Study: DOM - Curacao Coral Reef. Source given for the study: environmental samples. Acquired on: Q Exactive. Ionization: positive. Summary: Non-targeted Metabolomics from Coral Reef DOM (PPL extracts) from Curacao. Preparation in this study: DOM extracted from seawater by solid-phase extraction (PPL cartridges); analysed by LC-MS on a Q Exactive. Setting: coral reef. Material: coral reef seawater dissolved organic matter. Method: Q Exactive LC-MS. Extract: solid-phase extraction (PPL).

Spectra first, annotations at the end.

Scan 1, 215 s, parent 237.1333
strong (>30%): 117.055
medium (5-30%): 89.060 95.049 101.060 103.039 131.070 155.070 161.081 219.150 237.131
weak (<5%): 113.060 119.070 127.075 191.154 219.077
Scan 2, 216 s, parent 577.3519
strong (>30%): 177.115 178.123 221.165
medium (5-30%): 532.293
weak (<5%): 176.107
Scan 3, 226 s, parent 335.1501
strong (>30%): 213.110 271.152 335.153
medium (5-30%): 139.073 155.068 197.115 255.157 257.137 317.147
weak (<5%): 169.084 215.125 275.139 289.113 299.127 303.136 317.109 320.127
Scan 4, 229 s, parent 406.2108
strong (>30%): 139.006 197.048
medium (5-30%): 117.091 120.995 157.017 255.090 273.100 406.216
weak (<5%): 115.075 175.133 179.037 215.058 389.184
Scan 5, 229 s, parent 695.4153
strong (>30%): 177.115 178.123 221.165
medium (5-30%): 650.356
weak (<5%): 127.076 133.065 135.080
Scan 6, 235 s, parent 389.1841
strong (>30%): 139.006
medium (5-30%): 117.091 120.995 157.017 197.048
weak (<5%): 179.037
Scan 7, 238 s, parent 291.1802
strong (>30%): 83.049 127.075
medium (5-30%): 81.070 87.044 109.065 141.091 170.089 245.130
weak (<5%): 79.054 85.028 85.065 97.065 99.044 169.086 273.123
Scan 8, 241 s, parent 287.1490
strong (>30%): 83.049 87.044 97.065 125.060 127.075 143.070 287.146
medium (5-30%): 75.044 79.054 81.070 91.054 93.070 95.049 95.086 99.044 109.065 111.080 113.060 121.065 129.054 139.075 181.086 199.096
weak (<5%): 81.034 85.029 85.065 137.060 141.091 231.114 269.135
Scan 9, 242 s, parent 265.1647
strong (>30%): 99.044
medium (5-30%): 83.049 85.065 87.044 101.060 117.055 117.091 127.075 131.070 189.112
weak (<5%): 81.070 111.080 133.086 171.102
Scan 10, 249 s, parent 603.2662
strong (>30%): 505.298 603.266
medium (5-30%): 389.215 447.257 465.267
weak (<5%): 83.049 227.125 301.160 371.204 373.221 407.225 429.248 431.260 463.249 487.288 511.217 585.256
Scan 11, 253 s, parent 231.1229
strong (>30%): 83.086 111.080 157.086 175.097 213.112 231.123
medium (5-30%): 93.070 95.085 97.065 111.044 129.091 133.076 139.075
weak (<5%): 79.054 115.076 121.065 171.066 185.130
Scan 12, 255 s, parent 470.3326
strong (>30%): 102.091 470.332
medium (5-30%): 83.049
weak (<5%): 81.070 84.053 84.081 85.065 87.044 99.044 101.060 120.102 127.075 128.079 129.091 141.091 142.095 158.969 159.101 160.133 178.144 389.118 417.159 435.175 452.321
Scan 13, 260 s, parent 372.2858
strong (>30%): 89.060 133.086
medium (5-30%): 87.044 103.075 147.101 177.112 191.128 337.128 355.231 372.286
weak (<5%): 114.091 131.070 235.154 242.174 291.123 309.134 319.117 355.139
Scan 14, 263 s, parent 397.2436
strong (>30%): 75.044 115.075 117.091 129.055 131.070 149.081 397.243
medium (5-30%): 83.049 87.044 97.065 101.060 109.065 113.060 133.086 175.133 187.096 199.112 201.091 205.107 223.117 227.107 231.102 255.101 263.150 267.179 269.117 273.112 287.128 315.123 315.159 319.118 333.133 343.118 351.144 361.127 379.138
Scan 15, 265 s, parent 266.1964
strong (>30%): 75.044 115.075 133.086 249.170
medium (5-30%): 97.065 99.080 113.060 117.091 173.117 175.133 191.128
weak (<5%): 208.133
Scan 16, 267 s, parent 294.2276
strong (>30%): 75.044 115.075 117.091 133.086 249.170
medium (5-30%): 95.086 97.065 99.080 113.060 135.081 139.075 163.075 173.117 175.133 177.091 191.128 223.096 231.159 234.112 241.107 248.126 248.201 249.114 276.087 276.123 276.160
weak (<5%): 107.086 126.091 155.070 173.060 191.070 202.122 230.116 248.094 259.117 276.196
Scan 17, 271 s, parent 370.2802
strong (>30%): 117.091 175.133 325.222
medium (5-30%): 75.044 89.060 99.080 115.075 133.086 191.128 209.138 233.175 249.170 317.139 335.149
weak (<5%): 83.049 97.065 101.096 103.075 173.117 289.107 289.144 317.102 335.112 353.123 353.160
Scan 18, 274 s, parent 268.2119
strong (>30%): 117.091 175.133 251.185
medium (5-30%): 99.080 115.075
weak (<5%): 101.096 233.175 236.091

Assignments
1 (237.1333): C10H21O6+; most likely C10H20O6 as [M+H]+. No structure assigned. Confidence 0.95.
Assigned peaks: 89.060 C4H9O2+; 95.049 C6H7O+; 101.060 C5H9O2+; 103.039 C4H7O3+; 117.055 C5H9O3+; 127.075 C7H11O2+; 131.070 C6H11O3+; 155.070 C8H11O3+ (C2H10O3 lost); 161.081 C7H13O4+ (C3H8O2 lost); 237.131 C10H21O6+ (precursor)
2 (577.3519): Not annotated.
3 (335.1501): Unknown.
4 (406.2108): C15H36NO9S+; most likely C15H32O9S as [M+NH4]+. No structure assigned.
Assigned peaks: 117.091 C6H13O2+; 120.995 C3H5O3S+; 139.006 C3H7O4S+; 157.017 C3H9O5S+; 179.037 C6H11O4S+; 197.048 C6H13O5S+; 215.058 C6H15O6S+; 273.100 C9H21O7S+; 389.184 C15H33O9S+ (NH3 lost)
Structure candidates for C15H32O9S [M+NH4]+, most likely first: CC(CO)OCC(C)OCC(C)OCC(C)OCC(O)CS(=O)(=O)O (in silico) (0.06); CC(O)COC(C)COC(C)COC(C)COCC(O)CS(=O)(=O)O (in silico) (0.04); other (0.90)
5 (695.4153): No annotation.
6 (389.1841): C15H33O9S+; most likely C15H32O9S as [M+H]+. No structure assigned. Confidence 0.95.
Assigned peaks: 117.091 C6H13O2+; 120.995 C3H5O3S+; 139.006 C3H7O4S+; 157.017 C3H9O5S+; 179.037 C6H11O4S+; 197.048 C6H13O5S+
7 (291.1802): C14H27O6+; most likely C14H26O6 as [M+H]+. No structure assigned.
Assigned peaks: 81.070 C6H9+; 83.049 C5H7O+; 85.028 C4H5O2+; 87.044 C4H7O2+; 99.044 C5H7O2+; 109.065 C7H9O+; 127.075 C7H11O2+; 141.091 C8H13O2+
8 (287.1490): Ion formula C14H23O6+; adduct and structure open. Confidence 1.00.
Assigned peaks: 75.044 C3H7O2+; 79.054 C6H7+; 81.034 C5H5O+; 81.070 C6H9+; 83.049 C5H7O+; 85.065 C5H9O+; 87.044 C4H7O2+; 91.054 C7H7+; 93.070 C7H9+; 95.049 C6H7O+; 95.086 C7H11+; 97.065 C6H9O+; 99.044 C5H7O2+; 109.065 C7H9O+; 111.080 C7H11O+; 113.060 C6H9O2+; 121.065 C8H9O+; 125.060 C7H9O2+; 127.075 C7H11O2+; 129.054 C6H9O3+; 139.075 C8H11O2+; 143.070 C7H11O3+; 181.086 C10H13O3+; 199.096 C10H15O4+ (C4H8O2 lost); 287.146 C14H23O6+ (precursor)
9 (265.1647): C12H25O6+; most likely C12H24O6 as [M+H]+. No structure assigned. Confidence 0.79.
Assigned peaks: 81.070 C6H9+; 83.049 C5H7O+; 85.065 C5H9O+; 87.044 C4H7O2+; 99.044 C5H7O2+; 101.060 C5H9O2+; 111.080 C7H11O+; 117.055 C5H9O3+; 117.091 C6H13O2+; 127.075 C7H11O2+; 131.070 C6H11O3+; 189.112 C9H17O4+ (C3H8O2 lost)
10 (603.2662): Formula only (level 4): C28H36F2N8O3S, [M+H]+.
Assigned peaks: 83.049 C5H7O+; 373.221 C20H34FO3S+; 585.256 C28H35F2N8O2S+ (H2O lost); 603.266 C28H37F2N8O3S+ (precursor)
11 (231.1229): Ion formula C11H19O5+; adduct and structure open.
Assigned peaks: 83.086 C6H11+; 93.070 C7H9+; 95.085 C7H11+; 97.065 C6H9O+; 111.044 C6H7O2+; 111.080 C7H11O+; 121.065 C8H9O+; 129.091 C7H13O2+; 139.075 C8H11O2+ (C3H8O3 lost); 157.086 C8H13O3+ (C3H6O2 lost); 175.097 C8H15O4+ (C3H4O lost); 213.112 C11H17O4+ (H2O lost); 231.123 C11H19O5+ (precursor)
Structure candidates for C11H18O5 [M+H]+, most likely first: 8-(oxiran-2-ylmethoxy)-8-oxooctanoic acid, O=C(O)CCCCCCC(=O)OCC1CO1 (0.24); O=C1CCCCCCC(=O)OC(CO)CO1 (in silico) (0.03); other (0.73)
12 (470.3326): Level 4: C22H48NO9+.
Assigned peaks: 81.070 C6H9+; 83.049 C5H7O+; 84.081 C5H10N+; 85.065 C5H9O+; 87.044 C4H7O2+; 101.060 C5H9O2+; 102.091 C5H12NO+; 127.075 C7H11O2+; 129.091 C7H13O2+; 141.091 C8H13O2+; 159.101 C8H15O3+; 160.133 C8H18NO2+; 452.321 C22H46NO8+ (H2O lost); 470.332 C22H48NO9+ (precursor)
13 (372.2858): C19H38N3O4+; most likely C19H37N3O4 as [M+H]+. No structure assigned. Confidence 0.90.
Assigned peaks: 87.044 C4H7O2+; 103.075 C5H11O2+; 147.101 C7H15O3+; 191.128 C9H19O4+; 242.174 C13H24NO3+; 372.286 C19H38N3O4+ (precursor)
14 (397.2436): C18H37O9+; most likely C18H36O9 as [M+H]+. No structure assigned.
Assigned peaks: 75.044 C3H7O2+; 83.049 C5H7O+; 87.044 C4H7O2+; 97.065 C6H9O+; 101.060 C5H9O2+; 109.065 C7H9O+; 113.060 C6H9O2+; 115.075 C6H11O2+; 117.091 C6H13O2+; 129.055 C6H9O3+; 131.070 C6H11O3+; 133.086 C6H13O3+; 149.081 C6H13O4+; 175.133 C9H19O3+; 187.096 C9H15O4+; 199.112 C14H15O+; 201.091 C13H13O2+; 205.107 C9H17O5+; 223.117 C9H19O6+; 397.243 C18H37O9+ (precursor)
15 (266.1964): C12H28NO5+; most likely C12H24O5 as [M+NH4]+. No structure assigned. Confidence 0.97.
Assigned peaks: 75.044 C3H7O2+; 97.065 C6H9O+; 99.080 C6H11O+; 113.060 C6H9O2+; 115.075 C6H11O2+; 117.091 C6H13O2+; 133.086 C6H13O3+; 173.117 C9H17O3+ (C3H11NO2 lost); 175.133 C9H19O3+ (C3H9NO2 lost); 191.128 C9H19O4+ (C3H9NO lost); 249.170 C12H25O5+ (NH3 lost)
16 (294.2276): Ion formula C14H32NO5+; adduct and structure open. Confidence 0.99.
Assigned peaks: 75.044 C3H7O2+; 95.086 C7H11+; 97.065 C6H9O+; 99.080 C6H11O+; 107.086 C8H11+; 113.060 C6H9O2+; 115.075 C6H11O2+; 117.091 C6H13O2+; 133.086 C6H13O3+; 135.081 C9H11O+; 139.075 C8H11O2+; 175.133 C9H19O3+; 191.128 C9H19O4+; 231.159 C12H23O4+ (C2H9NO lost); 249.170 C12H25O5+ (C2H7N lost)
17 (370.2802): C17H40NO7+; most likely C17H36O7 as [M+NH4]+. No structure assigned. Confidence 0.92.
Assigned peaks: 75.044 C3H7O2+; 89.060 C4H9O2+; 97.065 C6H9O+; 99.080 C6H11O+; 115.075 C6H11O2+; 117.091 C6H13O2+; 133.086 C6H13O3+; 173.117 C9H17O3+; 175.133 C9H19O3+; 191.128 C9H19O4+; 209.138 C9H21O5+; 325.222 C15H33O7+ (C2H7N lost)
18 (268.2119): C12H30NO5+; most likely C12H26O5 as [M+NH4]+. No structure assigned. Likely class: Organooxygen compounds.
Assigned peaks: 99.080 C6H11O+; 115.075 C6H11O2+; 117.091 C6H13O2+; 175.133 C9H19O3+ (C3H11NO2 lost); 251.185 C12H27O5+ (NH3 lost)
Structure candidates for C12H26O5 [M+NH4]+, most likely first: 3-[3-[3-(3-hydroxypropoxy)propoxy]propoxy]propan-1-ol, OCCCOCCCOCCCOCCCO (0.22); CC(O)COCC(C)OC(C)COCC(C)O (0.10); CC(O)COC(C)COCC(C)OCC(C)O (0.03); other (0.65)
